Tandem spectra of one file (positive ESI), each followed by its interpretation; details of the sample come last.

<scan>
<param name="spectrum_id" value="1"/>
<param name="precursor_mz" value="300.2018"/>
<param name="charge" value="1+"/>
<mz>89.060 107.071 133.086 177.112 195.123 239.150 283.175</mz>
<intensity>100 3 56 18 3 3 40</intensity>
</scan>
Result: C12H26O7, seen as [M+NH4]+; assigned to Hexaethylene glycol, OCCOCCOCCOCCOCCOCCO. Class: Organooxygen compounds. Estimated probability 0.95. It comes off at 3.0 min.
Assigned peaks: 283.175 C12H27O7+ (NH3 lost); 133.086 C6H13O3+ from *CCOCCOCCO; 89.060 C4H9O2+ from *CCOCCO
Chance of each structure for C12H26O7 [M+NH4]+: Hexaethylene glycol, OCCOCCOCCOCCOCCOCCO, p=0.95; none of these, p=0.05

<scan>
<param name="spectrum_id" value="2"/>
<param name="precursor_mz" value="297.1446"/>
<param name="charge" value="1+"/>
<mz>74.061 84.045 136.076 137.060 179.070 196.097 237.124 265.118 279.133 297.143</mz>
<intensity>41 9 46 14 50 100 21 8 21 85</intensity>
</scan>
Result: Not annotated. It comes off at 3.0 min.

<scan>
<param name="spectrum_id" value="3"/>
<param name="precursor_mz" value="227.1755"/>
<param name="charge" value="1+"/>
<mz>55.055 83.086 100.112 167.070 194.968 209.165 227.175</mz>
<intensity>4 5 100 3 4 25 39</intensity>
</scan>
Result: The ion is C12H23N2O2+. Estimated probability 1.00. It comes off at 3.0 min.
Assigned peaks: 227.175 C12H23N2O2+ (precursor); 209.165 C12H21N2O+ (H2O lost); 100.112 C6H14N+; 83.086 C6H11+

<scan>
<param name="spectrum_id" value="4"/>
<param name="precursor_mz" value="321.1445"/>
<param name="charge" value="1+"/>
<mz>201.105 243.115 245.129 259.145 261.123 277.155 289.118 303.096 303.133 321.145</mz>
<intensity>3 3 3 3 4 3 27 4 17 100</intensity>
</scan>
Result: The ion is C16H21N2O5+. Estimated probability 0.99. It comes off at 3.0 min.
Assigned peaks: 321.145 C16H21N2O5+ (precursor); 289.118 C15H17N2O4+ (CH4O lost); 277.155 C15H21N2O3+ (CO2 lost); 259.145 C15H19N2O2+ (CH2O3 lost); 245.129 C14H17N2O2+ (C2H4O3 lost); 243.115 C14H15N2O2+ (C2H6O3 lost)

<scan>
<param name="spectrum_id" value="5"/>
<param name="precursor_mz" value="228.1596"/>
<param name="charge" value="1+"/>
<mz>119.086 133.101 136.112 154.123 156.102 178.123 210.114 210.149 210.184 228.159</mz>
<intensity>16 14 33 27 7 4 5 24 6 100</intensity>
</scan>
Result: C12H22NO3+; most likely C12H21NO3 as [M+H]+. No structure assigned. Estimated probability 0.95. It comes off at 3.1 min.
Assigned peaks: 228.159 C12H22NO3+ (precursor); 210.149 C12H20NO2+ (H2O lost); 178.123 C11H16NO+ (CH6O2 lost); 156.102 C8H14NO2+ (C4H8O lost); 154.123 C9H16NO+ (C3H6O2 lost); 136.112 C9H14N+ (C3H8O3 lost); 133.101 C10H13+ (C2H9NO3 lost); 119.086 C9H11+

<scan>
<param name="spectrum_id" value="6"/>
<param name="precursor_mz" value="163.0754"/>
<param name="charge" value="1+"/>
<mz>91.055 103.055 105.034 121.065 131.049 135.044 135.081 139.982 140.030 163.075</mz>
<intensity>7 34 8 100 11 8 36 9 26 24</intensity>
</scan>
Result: The ion is C10H11O2+. Estimated probability 1.00. It comes off at 3.1 min.
Assigned peaks: 163.075 C10H11O2+ (precursor); 135.081 C9H11O+ (CO lost); 135.044 C8H7O2+ (C2H4 lost); 131.049 C9H7O+ (CH4O lost); 121.065 C8H9O+ (C2H2O lost); 105.034 C7H5O+ (C3H6O lost); 103.055 C8H7+ (C2H4O2 lost); 91.055 C7H7+ (C3H4O2 lost)

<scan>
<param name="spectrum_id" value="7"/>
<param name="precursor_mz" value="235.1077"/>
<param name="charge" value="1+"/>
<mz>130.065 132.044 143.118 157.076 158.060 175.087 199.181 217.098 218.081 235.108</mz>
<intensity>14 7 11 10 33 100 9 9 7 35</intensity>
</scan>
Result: The ion is C12H15N2O3+. Estimated probability 1.00. It comes off at 3.1 min.
Assigned peaks: 235.108 C12H15N2O3+ (precursor); 218.081 C12H12NO3+ (NH3 lost); 217.098 C12H13N2O2+ (H2O lost); 175.087 C10H11N2O+ (C2H4O2 lost); 158.060 C10H8NO+ (C2H7NO2 lost); 157.076 C10H9N2+ (C2H6O3 lost); 132.044 C8H6NO+; 130.065 C9H8N+

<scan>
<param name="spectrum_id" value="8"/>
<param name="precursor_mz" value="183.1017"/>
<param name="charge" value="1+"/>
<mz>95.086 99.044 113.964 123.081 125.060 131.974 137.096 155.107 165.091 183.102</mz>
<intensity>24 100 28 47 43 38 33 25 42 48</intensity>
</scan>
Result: C10H15O3+; most likely C10H14O3 as [M+H]+. No structure assigned. Estimated probability 0.83. It comes off at 3.1 min.
Assigned peaks: 183.102 C10H15O3+ (precursor); 165.091 C10H13O2+ (H2O lost); 155.107 C9H15O2+ (CO lost); 137.096 C9H13O+ (CH2O2 lost); 125.060 C7H9O2+ (C3H6O lost); 123.081 C8H11O+ (C2H4O2 lost); 99.044 C5H7O2+ (C5H8O lost); 95.086 C7H11+ (C3H4O3 lost)

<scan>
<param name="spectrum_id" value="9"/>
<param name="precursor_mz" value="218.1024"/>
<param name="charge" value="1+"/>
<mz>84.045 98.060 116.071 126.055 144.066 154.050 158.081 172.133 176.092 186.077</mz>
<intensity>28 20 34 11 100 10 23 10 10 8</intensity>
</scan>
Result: C9H16NO5+; most likely C9H15NO5 as [M+H]+. No structure assigned. Class: Carboxylic acids and derivatives. Estimated probability 0.92. It comes off at 3.1 min.
Assigned peaks: 186.077 C8H12NO4+ (CH4O lost); 176.092 C7H14NO4+ (C2H2O lost); 158.081 C7H12NO3+ (C2H4O2 lost); 154.050 C7H8NO3+ (C2H8O2 lost); 144.066 C6H10NO3+ (C3H6O2 lost); 126.055 C6H8NO2+ (C3H8O3 lost); 116.071 C5H10NO2+; 98.060 C5H8NO+; 84.045 C4H6NO+
Chance of each structure for C9H15NO5 [M+H]+: dimethyl (2S)-2-acetamidopentanedioate, COC(=O)CCC(NC(C)=O)C(=O)OC, p=0.17; 2-(propanoylamino)hexanedioic acid, CCC(=O)NC(CCCC(=O)O)C(=O)O (in silico), p=0.05; none of these, p=0.78

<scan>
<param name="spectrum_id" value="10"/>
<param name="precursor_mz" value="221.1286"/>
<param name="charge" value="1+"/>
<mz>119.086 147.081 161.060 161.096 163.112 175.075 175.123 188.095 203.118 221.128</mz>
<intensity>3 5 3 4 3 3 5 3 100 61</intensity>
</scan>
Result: C12H17N2O2+; most likely C12H16N2O2 as [M+H]+. No structure assigned. Estimated probability 0.78. It comes off at 3.1 min.
Assigned peaks: 221.128 C12H17N2O2+ (precursor); 203.118 C12H15N2O+ (H2O lost); 175.123 C11H15N2+ (CH2O2 lost); 161.096 C11H13O+ (CH4N2O lost); 147.081 C10H11O+ (C2H6N2O lost)

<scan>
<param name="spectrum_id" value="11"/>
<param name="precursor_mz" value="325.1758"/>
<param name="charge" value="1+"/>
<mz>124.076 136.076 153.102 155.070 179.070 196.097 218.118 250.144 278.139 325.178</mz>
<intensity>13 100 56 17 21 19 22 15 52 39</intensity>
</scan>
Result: The ion is C16H25N2O5+. Estimated probability 0.98. It comes off at 3.2 min.
Assigned peaks: 325.178 C16H25N2O5+ (precursor); 278.139 C15H20NO4+ (CH5NO lost); 250.144 C14H20NO3+ (C2H5NO2 lost); 218.118 C13H16NO2+; 196.097 C10H14NO3+; 179.070 C10H11O3+; 155.070 C8H11O3+; 153.102 C8H13N2O+; 136.076 C8H10NO+; 124.076 C7H10NO+

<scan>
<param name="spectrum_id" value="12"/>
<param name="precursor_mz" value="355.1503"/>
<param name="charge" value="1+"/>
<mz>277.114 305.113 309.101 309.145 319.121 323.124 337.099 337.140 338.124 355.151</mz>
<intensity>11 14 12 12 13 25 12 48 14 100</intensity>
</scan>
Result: The ion is C16H23N2O7+. Another ion of the same compound would help confirm this. Estimated probability 0.92. It comes off at 3.2 min.
Assigned peaks: 355.151 C16H23N2O7+ (precursor); 338.124 C16H20NO7+ (NH3 lost); 337.140 C16H21N2O6+ (H2O lost); 323.124 C15H19N2O6+ (CH4O lost); 309.145 C15H21N2O5+ (CH2O2 lost); 305.113 C15H17N2O5+ (CH6O2 lost)

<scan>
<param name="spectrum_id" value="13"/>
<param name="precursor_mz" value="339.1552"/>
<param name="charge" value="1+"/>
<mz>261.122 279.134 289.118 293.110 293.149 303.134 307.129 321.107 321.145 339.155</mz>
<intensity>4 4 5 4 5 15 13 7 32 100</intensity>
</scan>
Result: The ion is C16H23N2O6+. Estimated probability 0.94. It comes off at 3.2 min.
Assigned peaks: 339.155 C16H23N2O6+ (precursor); 321.145 C16H21N2O5+ (H2O lost); 307.129 C15H19N2O5+ (CH4O lost); 303.134 C16H19N2O4+ (2 H2O lost); 279.134 C14H19N2O4+ (C2H4O2 lost)
Chance of each structure for C16H22N2O6 [M+H]+: Pyriferine b, C=C1CCC(OC)C(=O)C1=C(O)C1(C)NC(=O)CCC(N)C(=O)O1, p=0.13; none of these, p=0.87

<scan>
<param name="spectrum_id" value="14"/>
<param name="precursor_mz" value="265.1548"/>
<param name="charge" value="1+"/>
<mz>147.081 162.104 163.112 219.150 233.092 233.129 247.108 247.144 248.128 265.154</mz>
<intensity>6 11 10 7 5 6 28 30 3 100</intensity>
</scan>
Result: The ion is C14H21N2O3+. Estimated probability 0.99. It comes off at 3.2 min.
Assigned peaks: 265.154 C14H21N2O3+ (precursor); 248.128 C14H18NO3+ (NH3 lost); 247.144 C14H19N2O2+ (H2O lost); 233.129 C13H17N2O2+ (CH4O lost); 219.150 C13H19N2O+ (CH2O2 lost); 163.112 C11H15O+; 162.104 C11H14O+•; 147.081 C10H11O+

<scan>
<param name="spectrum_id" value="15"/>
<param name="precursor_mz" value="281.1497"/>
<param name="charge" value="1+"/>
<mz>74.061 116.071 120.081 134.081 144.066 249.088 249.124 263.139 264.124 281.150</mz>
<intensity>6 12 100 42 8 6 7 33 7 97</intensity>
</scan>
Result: C14H21N2O4+; most likely C14H20N2O4 as [M+H]+. No structure assigned. Class: Carboxylic acids and derivatives. Estimated probability 0.97. It comes off at 3.3 min.
Assigned peaks: 281.150 C14H21N2O4+ (precursor); 264.124 C14H18NO4+ (NH3 lost); 263.139 C14H19N2O3+ (H2O lost); 249.124 C13H17N2O3+ (CH4O lost); 144.066 C6H10NO3+; 134.081 C5H12NO3+; 120.081 C8H10N+; 116.071 C5H10NO2+; 74.061 C3H8NO+

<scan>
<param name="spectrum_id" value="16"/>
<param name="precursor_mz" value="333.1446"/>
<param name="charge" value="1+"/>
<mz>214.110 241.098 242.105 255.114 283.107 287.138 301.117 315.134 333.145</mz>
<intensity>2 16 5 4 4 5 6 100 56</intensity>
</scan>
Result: C17H21N2O5+; most likely C17H20N2O5 as [M+H]+. No structure assigned. Estimated probability 0.93. It comes off at 3.3 min.
Assigned peaks: 333.145 C17H21N2O5+ (precursor); 315.134 C17H19N2O4+ (H2O lost); 255.114 C15H15N2O2+ (C2H6O3 lost); 241.098 C14H13N2O2+ (C3H8O3 lost)

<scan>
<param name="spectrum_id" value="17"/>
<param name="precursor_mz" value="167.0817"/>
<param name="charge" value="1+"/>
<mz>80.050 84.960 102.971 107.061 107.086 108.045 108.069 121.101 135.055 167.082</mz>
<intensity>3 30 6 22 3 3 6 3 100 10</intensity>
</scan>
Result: C8H11N2O2+; most likely C8H10N2O2 as [M+H]+. No structure assigned. Estimated probability 0.98. It comes off at 3.3 min.
Assigned peaks: 167.082 C8H11N2O2+ (precursor); 135.055 C7H7N2O+ (CH4O lost); 107.061 C6H7N2+ (C2H4O2 lost)

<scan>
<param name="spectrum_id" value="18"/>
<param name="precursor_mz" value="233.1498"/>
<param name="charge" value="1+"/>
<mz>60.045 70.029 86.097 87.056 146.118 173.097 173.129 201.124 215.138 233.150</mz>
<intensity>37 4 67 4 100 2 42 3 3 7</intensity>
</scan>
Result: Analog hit: Serylleucine | CC(C)CC(NC(=O)C(N)CO)C(=O)O | [M+H]+ | delta +14.0157 | +CH2. Formula C10H20N2O4, [M+H]+. Suggests one more CH2 (methylated form or homolog). The scaffold is a hypothesis. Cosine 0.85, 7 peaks. It comes off at 3.3 min.
Assigned peaks: 233.150 C10H21N2O4+ (precursor); 201.124 C9H17N2O3+ (CH4O lost); 173.129 C8H17N2O2+ (C2H4O2 lost); 146.118 C7H16NO2+ (C3H5NO2 lost); 87.056 C3H7N2O+; 86.097 C5H12N+; 60.045 C2H6NO+

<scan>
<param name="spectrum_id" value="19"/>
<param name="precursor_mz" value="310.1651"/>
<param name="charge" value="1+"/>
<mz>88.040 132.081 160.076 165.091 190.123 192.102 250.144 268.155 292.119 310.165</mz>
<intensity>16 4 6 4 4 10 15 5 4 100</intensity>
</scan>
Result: The ion is C16H24NO5+. Estimated probability 1.00. It comes off at 3.3 min.
Assigned peaks: 310.165 C16H24NO5+ (precursor); 268.155 C14H22NO4+ (C2H2O lost); 250.144 C14H20NO3+ (C2H4O2 lost); 192.102 C11H14NO2+; 190.123 C12H16NO+; 165.091 C10H13O2+; 160.076 C10H10NO+; 132.081 C9H10N+; 88.040 C3H6NO2+

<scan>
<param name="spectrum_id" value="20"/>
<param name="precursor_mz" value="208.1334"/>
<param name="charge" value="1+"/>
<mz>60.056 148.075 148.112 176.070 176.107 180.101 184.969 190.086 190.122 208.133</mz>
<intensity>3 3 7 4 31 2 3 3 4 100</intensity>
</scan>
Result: The ion is C12H18NO2+. Estimated probability 1.00. It comes off at 3.4 min.
Assigned peaks: 208.133 C12H18NO2+ (precursor); 190.122 C12H16NO+ (H2O lost); 176.107 C11H14NO+ (CH4O lost); 148.112 C10H14N+ (C2H4O2 lost); 148.075 C9H10NO+ (C3H8O lost)

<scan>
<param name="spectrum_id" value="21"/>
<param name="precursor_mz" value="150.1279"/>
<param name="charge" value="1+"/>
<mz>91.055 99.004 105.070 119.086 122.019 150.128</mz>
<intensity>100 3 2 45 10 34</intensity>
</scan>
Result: The ion is C10H16N+. Class: Benzene and substituted derivatives. Estimated probability 1.00. It comes off at 3.4 min.
Assigned peaks: 150.128 C10H16N+ (precursor); 119.086 C9H11+ (CH5N lost); 91.055 C7H7+ (C3H9N lost)

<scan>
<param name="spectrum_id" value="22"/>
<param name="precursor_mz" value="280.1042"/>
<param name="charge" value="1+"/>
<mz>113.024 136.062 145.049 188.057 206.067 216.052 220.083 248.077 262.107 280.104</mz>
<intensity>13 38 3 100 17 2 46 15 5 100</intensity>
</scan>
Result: C11H14N5O4+; most likely C11H13N5O4 as [M+H]+. No structure assigned. Class: Carboxylic acids and derivatives. Estimated probability 0.97. It comes off at 3.4 min.
Assigned peaks: 280.104 C11H14N5O4+ (precursor); 220.083 C9H10N5O2+ (C2H4O2 lost); 206.067 C8H8N5O2+ (C3H6O2 lost); 188.057 C8H6N5O+ (C3H8O3 lost); 136.062 C5H6N5+; 113.024 C5H5O3+
Chance of each structure for C11H13N5O4 [M+H]+: COC(=O)CC(Nc1ncnc2nc[nH]c12)C(=O)OC (in silico), p=0.17; none of these, p=0.83

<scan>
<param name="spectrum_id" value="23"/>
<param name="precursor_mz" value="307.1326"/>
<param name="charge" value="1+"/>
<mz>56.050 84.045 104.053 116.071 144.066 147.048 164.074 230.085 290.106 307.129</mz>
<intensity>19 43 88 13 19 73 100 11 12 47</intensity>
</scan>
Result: C12H23N2O5S+; most likely C12H22N2O5S as [M+H]+. No structure assigned. Class: Carboxylic acids and derivatives. Estimated probability 0.98. It comes off at 3.4 min.
Assigned peaks: 290.106 C12H20NO5S+ (NH3 lost); 230.085 C10H16NO3S+ (C2H7NO2 lost); 164.074 C6H14NO2S+; 147.048 C6H11O2S+; 144.066 C6H10NO3+; 116.071 C5H10NO2+; 104.053 C4H10NS+; 84.045 C4H6NO+; 56.050 C3H6N+
Chance of each structure for C12H22N2O5S [M+H]+: COC(=O)C(N)CCC(=O)NC(CCSC)C(=O)OC (in silico), p=0.21; none of these, p=0.79

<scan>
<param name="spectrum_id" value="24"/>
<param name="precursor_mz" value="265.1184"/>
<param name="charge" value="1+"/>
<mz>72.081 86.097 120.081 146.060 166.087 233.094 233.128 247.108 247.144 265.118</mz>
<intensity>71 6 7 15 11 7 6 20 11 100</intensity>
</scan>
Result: The ion is C13H17N2O4+. Estimated probability 0.95. It comes off at 3.4 min.
Assigned peaks: 265.118 C13H17N2O4+ (precursor); 247.108 C13H15N2O3+ (H2O lost); 166.087 C9H12NO2+ (C4H5NO2 lost); 146.060 C9H8NO+; 120.081 C8H10N+; 86.097 C5H12N+; 72.081 C4H10N+

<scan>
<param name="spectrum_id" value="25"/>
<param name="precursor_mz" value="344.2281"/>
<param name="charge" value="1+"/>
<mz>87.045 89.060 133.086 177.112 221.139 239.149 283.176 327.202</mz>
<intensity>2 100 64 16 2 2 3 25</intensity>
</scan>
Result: C14H30O8, seen as [M+NH4]+; assigned to heptaethylene glycol, OCCOCCOCCOCCOCCOCCOCCO. Class: Organooxygen compounds. Estimated probability 0.96. It comes off at 3.4 min.
Assigned peaks: 327.202 C14H31O8+ (NH3 lost); 177.112 C8H17O4+ from *CCOCCOCCOCCO; 133.086 C6H13O3+ from *CCOCCOCCO; 89.060 C4H9O2+ from *CCOCCO
Chance of each structure for C14H30O8 [M+NH4]+: heptaethylene glycol, OCCOCCOCCOCCOCCOCCOCCO, p=0.96; none of these, p=0.04

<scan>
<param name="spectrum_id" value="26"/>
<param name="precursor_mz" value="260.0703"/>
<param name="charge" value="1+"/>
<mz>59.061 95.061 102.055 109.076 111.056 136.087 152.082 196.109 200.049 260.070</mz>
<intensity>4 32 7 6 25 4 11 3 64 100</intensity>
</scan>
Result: C9H14N3O4S+; most likely C9H13N3O4S as [M+H]+. No structure assigned. Class: Carboxylic acids and derivatives. Estimated probability 0.95. It comes off at 3.4 min.
Assigned peaks: 260.070 C9H14N3O4S+ (precursor); 200.049 C7H10N3O2S+ (C2H4O2 lost); 196.109 C9H14N3O2+ (O2S lost); 152.082 C7H10N3O+; 136.087 C7H10N3+; 111.056 C5H7N2O+; 109.076 C6H9N2+; 102.055 C4H8NO2+; 95.061 C5H7N2+; 59.061 C2H7N2+

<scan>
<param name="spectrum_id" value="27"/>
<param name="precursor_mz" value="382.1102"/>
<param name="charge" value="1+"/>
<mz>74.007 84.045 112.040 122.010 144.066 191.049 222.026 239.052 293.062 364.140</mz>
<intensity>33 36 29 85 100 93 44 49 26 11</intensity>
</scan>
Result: C13H24N3O6S2+; most likely C13H23N3O6S2 as [M+H]+. No structure assigned. Class: Carboxylic acids and derivatives. Estimated probability 0.95. It comes off at 3.4 min.
Assigned peaks: 239.052 C7H15N2O3S2+; 222.026 C7H12NO3S2+; 191.049 C6H11N2O3S+; 144.066 C6H10NO3+; 112.040 C5H6NO2+; 84.045 C4H6NO+; 74.007 C2H4NS+

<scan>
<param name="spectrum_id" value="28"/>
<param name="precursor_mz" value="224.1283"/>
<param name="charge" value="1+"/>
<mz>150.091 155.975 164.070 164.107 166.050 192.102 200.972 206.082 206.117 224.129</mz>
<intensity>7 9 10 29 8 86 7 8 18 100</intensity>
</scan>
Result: The ion is C12H18NO3+. Estimated probability 0.96. It comes off at 3.5 min.
Assigned peaks: 224.129 C12H18NO3+ (precursor); 206.117 C12H16NO2+ (H2O lost); 192.102 C11H14NO2+ (CH4O lost); 166.050 C8H8NO3+ (C4H10 lost); 164.107 C10H14NO+ (C2H4O2 lost); 164.070 C9H10NO2+ (C3H8O lost); 150.091 C9H12NO+ (C3H6O2 lost)

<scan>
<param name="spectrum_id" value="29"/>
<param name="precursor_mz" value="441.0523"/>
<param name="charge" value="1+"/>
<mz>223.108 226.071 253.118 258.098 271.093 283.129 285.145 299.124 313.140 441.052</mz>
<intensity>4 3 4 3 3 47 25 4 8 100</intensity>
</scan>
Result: No confident match or formula. It comes off at 3.5 min.

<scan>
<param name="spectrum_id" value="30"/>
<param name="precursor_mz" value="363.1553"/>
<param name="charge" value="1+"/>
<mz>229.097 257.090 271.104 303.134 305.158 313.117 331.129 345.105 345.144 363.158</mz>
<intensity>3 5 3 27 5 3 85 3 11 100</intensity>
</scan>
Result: C18H23N2O6+; most likely C18H22N2O6 as [M+H]+. No structure assigned. Estimated probability 0.95. It comes off at 3.5 min.
Assigned peaks: 363.158 C18H23N2O6+ (precursor); 331.129 C17H19N2O5+ (CH4O lost); 303.134 C16H19N2O4+ (C2H4O2 lost)

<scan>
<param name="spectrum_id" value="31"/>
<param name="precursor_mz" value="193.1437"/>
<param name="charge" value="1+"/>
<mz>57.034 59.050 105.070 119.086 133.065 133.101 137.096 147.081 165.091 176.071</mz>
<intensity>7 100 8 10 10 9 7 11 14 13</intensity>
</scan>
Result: C9H21O4+; most likely C9H20O4 as [M+H]+. No structure assigned. Class: Organooxygen compounds. Estimated probability 0.96. It comes off at 3.5 min.
Assigned peaks: 105.070 C8H9+ (CH12O4 lost); 59.050 C3H7O+; 57.034 C3H5O+
Chance of each structure for C9H20O4 [M+H]+: 2-[2-(2-hydroxypropoxy)propoxy]propan-1-ol, CC(O)COC(C)COC(C)CO, p=0.33; 3-[3-(3-hydroxypropoxy)propoxy]propan-1-ol, OCCCOCCCOCCCO, p=0.07; none of these, p=0.60

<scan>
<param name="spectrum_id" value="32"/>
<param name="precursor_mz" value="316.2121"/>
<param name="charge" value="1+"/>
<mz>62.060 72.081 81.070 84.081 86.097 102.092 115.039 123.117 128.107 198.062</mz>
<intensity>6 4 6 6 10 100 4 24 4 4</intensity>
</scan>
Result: C16H30NO5+; most likely C16H29NO5 as [M+H]+. No structure assigned. Class: Fatty Acyls. Estimated probability 0.93. It comes off at 3.5 min.
Assigned peaks: 128.107 C7H14NO+; 123.117 C9H15+; 115.039 C5H7O3+; 102.092 C5H12NO+; 86.097 C5H12N+; 84.081 C5H10N+; 81.070 C6H9+; 72.081 C4H10N+; 62.060 C2H8NO+
Chance of each structure for C16H29NO5 [M+H]+: COC(=O)CCC(=O)OCCN1C(C)(C)CC(O)CC1(C)C, p=0.10; CC1(C)CC(OC(=O)CCCC(=O)O)CC(C)(C)N1CCO (in silico), p=0.04; COC(=O)CCC(=O)OC1CC(C)(C)N(CCO)C(C)(C)C1 (in silico), p=0.04; none of these, p=0.82

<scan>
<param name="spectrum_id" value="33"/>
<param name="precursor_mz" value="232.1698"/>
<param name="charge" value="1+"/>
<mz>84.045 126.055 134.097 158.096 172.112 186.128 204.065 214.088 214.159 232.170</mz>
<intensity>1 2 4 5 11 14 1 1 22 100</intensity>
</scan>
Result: The ion is C15H22NO+. Estimated probability 0.94. It comes off at 3.5 min.
Assigned peaks: 232.170 C15H22NO+ (precursor); 214.159 C15H20N+ (H2O lost); 186.128 C13H16N+ (C2H6O lost); 172.112 C12H14N+ (C3H8O lost); 158.096 C11H12N+ (C4H10O lost); 134.097 C9H12N+ (C6H10O lost); 84.045 C4H6NO+

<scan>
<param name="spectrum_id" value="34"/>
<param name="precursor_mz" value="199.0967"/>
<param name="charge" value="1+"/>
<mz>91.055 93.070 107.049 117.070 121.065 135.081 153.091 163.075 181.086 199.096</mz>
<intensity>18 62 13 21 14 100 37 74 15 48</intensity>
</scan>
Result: C10H15O4+; most likely C10H14O4 as [M+H]+. No structure assigned. Estimated probability 0.87. It comes off at 3.6 min.
Assigned peaks: 199.096 C10H15O4+ (precursor); 181.086 C10H13O3+ (H2O lost); 163.075 C10H11O2+ (2 H2O lost); 153.091 C9H13O2+ (CH2O2 lost); 135.081 C9H11O+ (CH2O2 + H2O lost); 121.065 C8H9O+ (C2H6O3 lost); 117.070 C9H9+ (CH6O4 lost); 107.049 C7H7O+ (C3H8O3 lost); 93.070 C7H9+; 91.055 C7H7+

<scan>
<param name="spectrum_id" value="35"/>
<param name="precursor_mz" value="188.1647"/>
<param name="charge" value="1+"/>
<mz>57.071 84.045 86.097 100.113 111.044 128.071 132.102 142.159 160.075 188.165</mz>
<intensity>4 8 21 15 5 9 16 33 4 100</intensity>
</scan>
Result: C10H22NO2+; most likely C10H21NO2 as [M+H]+. No structure assigned. Class: Carboxylic acids and derivatives. Estimated probability 0.98. It comes off at 3.6 min.
Assigned peaks: 188.165 C10H22NO2+ (precursor); 142.159 C9H20N+ (CH2O2 lost); 132.102 C6H14NO2+ (C4H8 lost); 100.113 C6H14N+ (C4H8O2 lost); 86.097 C5H12N+; 84.045 C4H6NO+; 57.071 C4H9+
Chance of each structure for C10H21NO2 [M+H]+: 2-(dibutylamino)acetic acid, CCCCN(CCCC)CC(=O)O, p=0.32; none of these, p=0.68

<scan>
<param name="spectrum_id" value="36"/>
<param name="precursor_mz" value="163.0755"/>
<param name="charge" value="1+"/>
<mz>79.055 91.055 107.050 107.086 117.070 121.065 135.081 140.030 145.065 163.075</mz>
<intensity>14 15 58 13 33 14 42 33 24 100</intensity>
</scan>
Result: The ion is C10H11O2+. Estimated probability 1.00. Co-elutes with scan 34, which gives this ion as a fragment: possibly formed in the source. It comes off at 3.6 min.
Assigned peaks: 163.075 C10H11O2+ (precursor); 145.065 C10H9O+ (H2O lost); 135.081 C9H11O+ (CO lost); 121.065 C8H9O+ (C2H2O lost); 117.070 C9H9+ (CH2O2 lost); 107.086 C8H11+ (C2O2 lost); 107.050 C7H7O+ (C3H4O lost); 91.055 C7H7+ (C3H4O2 lost); 79.055 C6H7+ (C4H4O2 lost)

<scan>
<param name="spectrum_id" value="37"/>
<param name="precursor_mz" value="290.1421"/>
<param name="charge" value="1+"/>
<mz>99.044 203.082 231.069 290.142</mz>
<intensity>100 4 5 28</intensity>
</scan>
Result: The ion is C13H24NO4S+. Estimated probability 0.95. It comes off at 3.6 min.
Assigned peaks: 290.142 C13H24NO4S+ (precursor); 231.069 C10H15O4S+ (C3H9N lost); 99.044 C5H7O2+

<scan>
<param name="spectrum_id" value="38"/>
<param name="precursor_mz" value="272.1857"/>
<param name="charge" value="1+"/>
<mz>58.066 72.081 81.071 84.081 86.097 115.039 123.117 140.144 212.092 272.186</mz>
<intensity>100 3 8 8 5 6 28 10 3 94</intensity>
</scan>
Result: C14H26NO4+; most likely C14H25NO4 as [M+H]+. No structure assigned. Class: Fatty Acyls. Estimated probability 0.95. It comes off at 3.6 min.
Assigned peaks: 272.186 C14H26NO4+ (precursor); 140.144 C9H18N+; 123.117 C9H15+; 115.039 C5H7O3+; 86.097 C5H12N+; 84.081 C5H10N+; 81.071 C6H9+; 58.066 C3H8N+
Chance of each structure for C14H25NO4 [M+H]+: COC(=O)CCC(=O)OC1CC(C)(C)NC(C)(C)C1, p=0.25; CC1(C)CC(OC(=O)CCCC(=O)O)CC(C)(C)N1, p=0.23; CC(CC(=O)OC1CC(C)(C)NC(C)(C)C1)C(=O)O, p=0.04; none of these, p=0.48

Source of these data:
Source given for the study: dissolved organic matter
MS platform: Q Exactive Plus
Preparation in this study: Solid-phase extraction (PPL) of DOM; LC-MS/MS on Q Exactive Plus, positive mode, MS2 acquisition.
Material: dissolved organic matter, PPL extract
Study: NIOZ data for DOM interlaboratory study
